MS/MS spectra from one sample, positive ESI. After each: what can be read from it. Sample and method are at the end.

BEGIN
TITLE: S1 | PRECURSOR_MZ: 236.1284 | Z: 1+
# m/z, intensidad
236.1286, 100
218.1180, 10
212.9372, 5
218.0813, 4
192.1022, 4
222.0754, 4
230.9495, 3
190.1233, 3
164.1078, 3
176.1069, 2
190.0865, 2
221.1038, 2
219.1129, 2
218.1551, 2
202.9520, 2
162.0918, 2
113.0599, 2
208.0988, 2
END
The ion is C13H18NO3+. RT = 1.1 min.
Assigned peaks: 113.0599 C6H9O2+; 162.0918 C10H12NO+ (loss of C3H6O2); 164.1078 C10H14NO+ (loss of C3H4O2); 176.1069 C11H14NO+ (loss of C2H4O2); 190.0865 C11H12NO2+ (loss of C2H6O); 190.1233 C12H16NO+ (loss of CH2O2); 192.1022 C11H14NO2+ (loss of C2H4O); 218.1180 C13H16NO2+ (loss of H2O); 236.1286 precursor

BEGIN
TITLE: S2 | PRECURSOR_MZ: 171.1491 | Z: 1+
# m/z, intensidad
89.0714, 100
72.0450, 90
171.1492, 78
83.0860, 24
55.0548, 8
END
C9H19N2O+; most likely C9H18N2O as [M+H]+. No structure assigned. RT = 0.2 min.
Structure candidates for C9H18N2O [M+H]+, most likely first: 3-Cyclohexyl-1,1-dimethylurea, CN(C)C(=O)NC1CCCCC1: 14%; not listed: 86%
Assigned peaks: 55.0548 C4H7+; 72.0450 C3H6NO+ (loss of C6H13N); 83.0860 C6H11+ (loss of C3H8N2O); 89.0714 C3H9N2O+ (loss of C6H10); 171.1492 precursor

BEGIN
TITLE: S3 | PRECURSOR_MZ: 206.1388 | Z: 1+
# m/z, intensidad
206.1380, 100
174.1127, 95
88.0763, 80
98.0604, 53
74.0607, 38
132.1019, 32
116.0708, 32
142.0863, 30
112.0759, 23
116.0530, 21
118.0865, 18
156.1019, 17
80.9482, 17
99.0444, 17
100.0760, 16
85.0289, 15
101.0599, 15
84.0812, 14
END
The ion is C9H20NO4+. RT = 0.7 min.
Assigned peaks: 74.0607 C3H8NO+; 84.0812 C5H10N+; 85.0289 C4H5O2+; 88.0763 C4H10NO+; 98.0604 C5H8NO+; 99.0444 C5H7O2+; 100.0760 C5H10NO+; 101.0599 C5H9O2+; 112.0759 C6H10NO+ (loss of C3H10O3); 116.0708 C5H10NO2+ (loss of C4H10O2); 118.0865 C5H12NO2+ (loss of C4H8O2); 132.1019 C6H14NO2+ (loss of C3H6O2); 142.0863 C7H12NO2+ (loss of C2H8O2); 156.1019 C8H14NO2+ (loss of CH6O2); 174.1127 C8H16NO3+ (loss of CH4O); 206.1380 precursor

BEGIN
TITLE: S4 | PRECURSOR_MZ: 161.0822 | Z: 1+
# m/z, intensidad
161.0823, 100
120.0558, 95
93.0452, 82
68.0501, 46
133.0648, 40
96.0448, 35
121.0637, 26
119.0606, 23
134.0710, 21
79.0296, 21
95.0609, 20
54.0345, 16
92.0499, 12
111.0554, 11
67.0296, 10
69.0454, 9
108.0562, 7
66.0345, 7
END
The ion is C8H9N4+. RT = 0.2 min.
Assigned peaks: 54.0345 C3H4N+; 66.0345 C4H4N+ (loss of C4H5N3); 67.0296 C3H3N2+ (loss of C5H6N2); 68.0501 C4H6N+ (loss of C4H3N3); 69.0454 C3H5N2+ (loss of C5H4N2); 79.0296 C4H3N2+ (loss of C4H6N2); 92.0499 C6H6N+ (loss of C2H3N3); 93.0452 C5H5N2+ (loss of C3H4N2); 95.0609 C5H7N2+ (loss of C3H2N2); 108.0562 C5H6N3+ (loss of C3H3N); 119.0606 C7H7N2+ (loss of CH2N2); 120.0558 C6H6N3+ (loss of C2H3N); 121.0637 C6H7N3+•; 133.0648 C7H7N3+•; 134.0710 C7H8N3+ (loss of HCN); 161.0823 precursor

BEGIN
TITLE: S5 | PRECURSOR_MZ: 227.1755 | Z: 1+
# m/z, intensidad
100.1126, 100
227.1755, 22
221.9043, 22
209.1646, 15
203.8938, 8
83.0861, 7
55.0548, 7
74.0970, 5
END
The ion is C12H23N2O2+. RT = 0.3 min.
Structure candidates for C12H22N2O2 [M+H]+, most likely first: 1,8-diazacyclotetradecane-2,7-dione, O=C1CCCCC(=O)NCCCCCCN1: 38%; not listed: 62%
Assigned peaks: 55.0548 C4H7+; 74.0970 C4H12N+; 83.0861 C6H11+; 100.1126 C6H14N+; 209.1646 C12H21N2O+ (loss of H2O); 227.1755 precursor

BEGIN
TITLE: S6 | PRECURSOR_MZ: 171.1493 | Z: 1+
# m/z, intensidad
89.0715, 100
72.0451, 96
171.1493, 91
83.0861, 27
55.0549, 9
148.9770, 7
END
C9H19N2O+; most likely C9H18N2O as [M+H]+. No structure assigned. RT = 0.4 min.
Structure candidates for C9H18N2O [M+H]+, most likely first: 3-Cyclohexyl-1,1-dimethylurea, CN(C)C(=O)NC1CCCCC1: 14%; not listed: 86%
Assigned peaks: 55.0549 C4H7+; 72.0451 C3H6NO+ (loss of C6H13N); 83.0861 C6H11+ (loss of C3H8N2O); 89.0715 C3H9N2O+ (loss of C6H10); 171.1493 precursor

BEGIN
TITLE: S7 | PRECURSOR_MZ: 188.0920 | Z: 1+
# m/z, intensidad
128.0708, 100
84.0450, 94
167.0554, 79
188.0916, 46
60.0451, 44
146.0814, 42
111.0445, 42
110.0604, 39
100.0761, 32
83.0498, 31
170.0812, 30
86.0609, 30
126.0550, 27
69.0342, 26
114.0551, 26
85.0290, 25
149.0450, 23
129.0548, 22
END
The ion is C8H14NO4+. RT = 1.1 min.
Structure candidates for C8H15NO5 [M+H-H2O]+, most likely first: 2-(Acetylamino)-2,6-Dideoxy-Alpha-Galactopyranose, CC(=O)NC1C(O)OC(C)C(O)C1O: 30%; 3-acetamido-3,6-dideoxy-glucose, CC(=O)NC1C(O)C(C)OC(O)C1O: 17%; not listed: 53%
Assigned peaks: 60.0451 C2H6NO+; 69.0342 C4H5O+; 83.0498 C5H7O+; 84.0450 C4H6NO+; 85.0290 C4H5O2+; 86.0609 C4H8NO+; 100.0761 C5H10NO+ (loss of C3H4O3); 110.0604 C6H8NO+ (loss of C2H6O3); 111.0445 C6H7O2+ (loss of C2H7NO2); 114.0551 C5H8NO2+ (loss of C3H6O2); 126.0550 C6H8NO2+ (loss of C2H6O2); 128.0708 C6H10NO2+ (loss of C2H4O2); 129.0548 C6H9O3+ (loss of C2H5NO); 146.0814 C6H12NO3+ (loss of C2H2O); 170.0812 C8H12NO3+ (loss of H2O); 188.0916 precursor

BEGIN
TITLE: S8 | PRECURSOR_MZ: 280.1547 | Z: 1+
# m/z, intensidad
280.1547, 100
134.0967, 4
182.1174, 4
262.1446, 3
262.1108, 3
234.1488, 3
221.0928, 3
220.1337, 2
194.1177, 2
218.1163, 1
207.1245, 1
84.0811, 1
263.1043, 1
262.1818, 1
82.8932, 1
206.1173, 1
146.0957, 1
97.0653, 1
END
The ion is C15H22NO4+. RT = 1.0 min.
Assigned peaks: 84.0811 C5H10N+; 97.0653 C6H9O+; 134.0967 C9H12N+; 182.1174 C10H16NO2+ (loss of C5H6O2); 194.1177 C11H16NO2+ (loss of C4H6O2); 206.1173 C12H16NO2+ (loss of C3H6O2); 220.1337 C13H18NO2+ (loss of C2H4O2); 234.1488 C14H20NO2+ (loss of CH2O2); 262.1446 C15H20NO3+ (loss of H2O); 280.1547 precursor

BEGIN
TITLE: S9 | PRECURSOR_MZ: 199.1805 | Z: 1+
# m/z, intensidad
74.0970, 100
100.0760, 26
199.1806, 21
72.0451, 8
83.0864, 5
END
C11H23N2O+; most likely C11H22N2O as [M+H]+. No structure assigned. Likely class: Organic carbonic acids and derivatives. RT = 0.1 min.
Structure candidates for C11H22N2O [M+H]+, most likely first: 3-cyclohexyl-1,1-diethylurea, CCN(CC)C(=O)NC1CCCCC1: 20%; not listed: 80%
Assigned peaks: 72.0451 C3H6NO+; 74.0970 C4H12N+; 83.0864 C6H11+; 100.0760 C5H10NO+ (loss of C6H13N); 199.1806 precursor

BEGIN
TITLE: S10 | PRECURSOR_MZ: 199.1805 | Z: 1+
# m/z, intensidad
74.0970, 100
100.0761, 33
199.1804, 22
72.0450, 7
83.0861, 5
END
C11H23N2O+; most likely C11H22N2O as [M+H]+. No structure assigned. Likely class: Organic carbonic acids and derivatives. RT = 0.2 min.
Structure candidates for C11H22N2O [M+H]+, most likely first: 3-cyclohexyl-1,1-diethylurea, CCN(CC)C(=O)NC1CCCCC1: 20%; not listed: 80%
Assigned peaks: 72.0450 C3H6NO+; 74.0970 C4H12N+; 83.0861 C6H11+; 100.0761 C5H10NO+ (loss of C6H13N); 199.1804 precursor

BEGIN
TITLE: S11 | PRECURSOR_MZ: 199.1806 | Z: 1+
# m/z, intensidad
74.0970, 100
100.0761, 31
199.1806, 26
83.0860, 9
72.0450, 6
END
C11H23N2O+; most likely C11H22N2O as [M+H]+. No structure assigned. Likely class: Organic carbonic acids and derivatives. RT = 0.5 min.
Structure candidates for C11H22N2O [M+H]+, most likely first: 3-cyclohexyl-1,1-diethylurea, CCN(CC)C(=O)NC1CCCCC1: 20%; not listed: 80%
Assigned peaks: 72.0450 C3H6NO+; 74.0970 C4H12N+; 83.0860 C6H11+; 100.0761 C5H10NO+ (loss of C6H13N); 199.1806 precursor

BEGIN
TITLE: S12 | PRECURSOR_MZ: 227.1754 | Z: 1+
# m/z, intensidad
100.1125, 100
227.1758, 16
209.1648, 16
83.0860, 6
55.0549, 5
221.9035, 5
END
The ion is C12H23N2O2+. RT = 0.4 min.
Assigned peaks: 55.0549 C4H7+; 83.0860 C6H11+; 100.1125 C6H14N+; 209.1648 C12H21N2O+ (loss of H2O); 227.1758 precursor

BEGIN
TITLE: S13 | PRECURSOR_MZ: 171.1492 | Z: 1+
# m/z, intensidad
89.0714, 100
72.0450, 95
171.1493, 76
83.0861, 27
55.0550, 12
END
C9H19N2O+; most likely C9H18N2O as [M+H]+. No structure assigned. RT = 0.1 min.
Structure candidates for C9H18N2O [M+H]+, most likely first: 3-Cyclohexyl-1,1-dimethylurea, CN(C)C(=O)NC1CCCCC1: 14%; not listed: 86%
Assigned peaks: 55.0550 C4H7+; 72.0450 C3H6NO+ (loss of C6H13N); 83.0861 C6H11+ (loss of C3H8N2O); 89.0714 C3H9N2O+ (loss of C6H10); 171.1493 precursor

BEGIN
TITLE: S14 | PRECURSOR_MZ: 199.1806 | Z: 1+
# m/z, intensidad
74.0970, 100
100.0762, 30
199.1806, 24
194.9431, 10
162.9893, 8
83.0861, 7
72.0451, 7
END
C11H23N2O+; most likely C11H22N2O as [M+H]+. No structure assigned. Likely class: Organic carbonic acids and derivatives. RT = 0.3 min.
Structure candidates for C11H22N2O [M+H]+, most likely first: 3-cyclohexyl-1,1-diethylurea, CCN(CC)C(=O)NC1CCCCC1: 20%; not listed: 80%
Assigned peaks: 72.0451 C3H6NO+; 74.0970 C4H12N+; 83.0861 C6H11+; 100.0762 C5H10NO+ (loss of C6H13N); 199.1806 precursor

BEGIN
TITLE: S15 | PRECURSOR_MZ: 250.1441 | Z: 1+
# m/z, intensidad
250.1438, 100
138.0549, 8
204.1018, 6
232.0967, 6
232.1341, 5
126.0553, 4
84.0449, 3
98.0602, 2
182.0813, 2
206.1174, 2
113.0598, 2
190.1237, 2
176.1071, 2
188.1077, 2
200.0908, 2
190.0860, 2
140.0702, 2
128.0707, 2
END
The ion is C14H20NO3+. RT = 1.0 min.
Assigned peaks: 84.0449 C4H6NO+; 98.0602 C5H8NO+; 113.0598 C6H9O2+; 126.0553 C6H8NO2+; 128.0707 C6H10NO2+; 138.0549 C7H8NO2+; 140.0702 C7H10NO2+; 176.1071 C11H14NO+ (loss of C3H6O2); 182.0813 C9H12NO3+ (loss of C5H8); 188.1077 C12H14NO+ (loss of C2H6O2); 190.0860 C11H12NO2+ (loss of C3H8O); 190.1237 C12H16NO+ (loss of C2H4O2); 204.1018 C12H14NO2+ (loss of C2H6O); 206.1174 C12H16NO2+ (loss of C2H4O); 232.1341 C14H18NO2+ (loss of H2O); 250.1438 precursor

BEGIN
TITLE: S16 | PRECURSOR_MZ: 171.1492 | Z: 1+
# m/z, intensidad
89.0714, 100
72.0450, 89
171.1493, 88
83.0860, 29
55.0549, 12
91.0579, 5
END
C9H19N2O+; most likely C9H18N2O as [M+H]+. No structure assigned. RT = 0.3 min.
Structure candidates for C9H18N2O [M+H]+, most likely first: 3-Cyclohexyl-1,1-dimethylurea, CN(C)C(=O)NC1CCCCC1: 14%; not listed: 86%
Assigned peaks: 55.0549 C4H7+; 72.0450 C3H6NO+ (loss of C6H13N); 83.0860 C6H11+ (loss of C3H8N2O); 89.0714 C3H9N2O+ (loss of C6H10); 171.1493 precursor

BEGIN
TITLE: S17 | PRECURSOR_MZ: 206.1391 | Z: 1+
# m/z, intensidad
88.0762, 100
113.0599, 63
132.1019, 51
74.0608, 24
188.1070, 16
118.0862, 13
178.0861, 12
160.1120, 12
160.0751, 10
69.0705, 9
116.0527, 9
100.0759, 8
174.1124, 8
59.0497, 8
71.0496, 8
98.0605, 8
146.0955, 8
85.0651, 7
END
The ion is C9H20NO4+. RT = 0.9 min.
Assigned peaks: 59.0497 C3H7O+; 69.0705 C5H9+; 71.0496 C4H7O+; 74.0608 C3H8NO+; 85.0651 C5H9O+; 88.0762 C4H10NO+; 98.0605 C5H8NO+; 100.0759 C5H10NO+; 113.0599 C6H9O2+ (loss of C3H11NO2); 118.0862 C5H12NO2+ (loss of C4H8O2); 132.1019 C6H14NO2+ (loss of C3H6O2); 174.1124 C8H16NO3+ (loss of CH4O)

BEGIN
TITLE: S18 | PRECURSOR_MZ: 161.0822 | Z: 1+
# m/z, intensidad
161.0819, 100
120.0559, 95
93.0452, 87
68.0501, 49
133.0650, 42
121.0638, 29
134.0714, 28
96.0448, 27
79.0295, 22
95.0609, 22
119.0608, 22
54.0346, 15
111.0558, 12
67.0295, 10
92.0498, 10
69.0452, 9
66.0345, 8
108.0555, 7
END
The ion is C8H9N4+. RT = 0.2 min.
Assigned peaks: 54.0346 C3H4N+; 66.0345 C4H4N+ (loss of C4H5N3); 67.0295 C3H3N2+ (loss of C5H6N2); 68.0501 C4H6N+ (loss of C4H3N3); 69.0452 C3H5N2+ (loss of C5H4N2); 79.0295 C4H3N2+ (loss of C4H6N2); 92.0498 C6H6N+ (loss of C2H3N3); 93.0452 C5H5N2+ (loss of C3H4N2); 95.0609 C5H7N2+ (loss of C3H2N2); 108.0555 C5H6N3+ (loss of C3H3N); 119.0608 C7H7N2+ (loss of CH2N2); 120.0559 C6H6N3+ (loss of C2H3N); 121.0638 C6H7N3+•; 134.0714 C7H8N3+ (loss of HCN); 161.0819 precursor

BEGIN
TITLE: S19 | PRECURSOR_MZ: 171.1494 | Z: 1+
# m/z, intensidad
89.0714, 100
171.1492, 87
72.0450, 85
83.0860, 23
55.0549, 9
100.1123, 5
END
C9H19N2O+; most likely C9H18N2O as [M+H]+. No structure assigned. RT = 0.8 min.
Structure candidates for C9H18N2O [M+H]+, most likely first: 3-Cyclohexyl-1,1-dimethylurea, CN(C)C(=O)NC1CCCCC1: 14%; not listed: 86%
Assigned peaks: 55.0549 C4H7+; 72.0450 C3H6NO+ (loss of C6H13N); 83.0860 C6H11+ (loss of C3H8N2O); 89.0714 C3H9N2O+ (loss of C6H10); 100.1123 C6H14N+ (loss of C3H5NO); 171.1492 precursor

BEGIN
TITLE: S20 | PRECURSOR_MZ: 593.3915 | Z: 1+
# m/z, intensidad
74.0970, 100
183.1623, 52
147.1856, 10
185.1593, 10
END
Not annotated. RT = 0.3 min

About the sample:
Source given for the study: environmental samples
MS platform: Q Exactive HF
Preparation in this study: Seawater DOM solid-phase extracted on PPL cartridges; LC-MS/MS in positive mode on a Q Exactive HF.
Method: LC-MS/MS positive mode, Q Exactive HF
Setting: incubation experiment E2
Material: seawater dissolved organic matter
Extract: PPL solid-phase extraction
Title: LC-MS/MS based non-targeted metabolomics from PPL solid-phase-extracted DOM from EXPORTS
Tags: DOM, LC-MS/MS
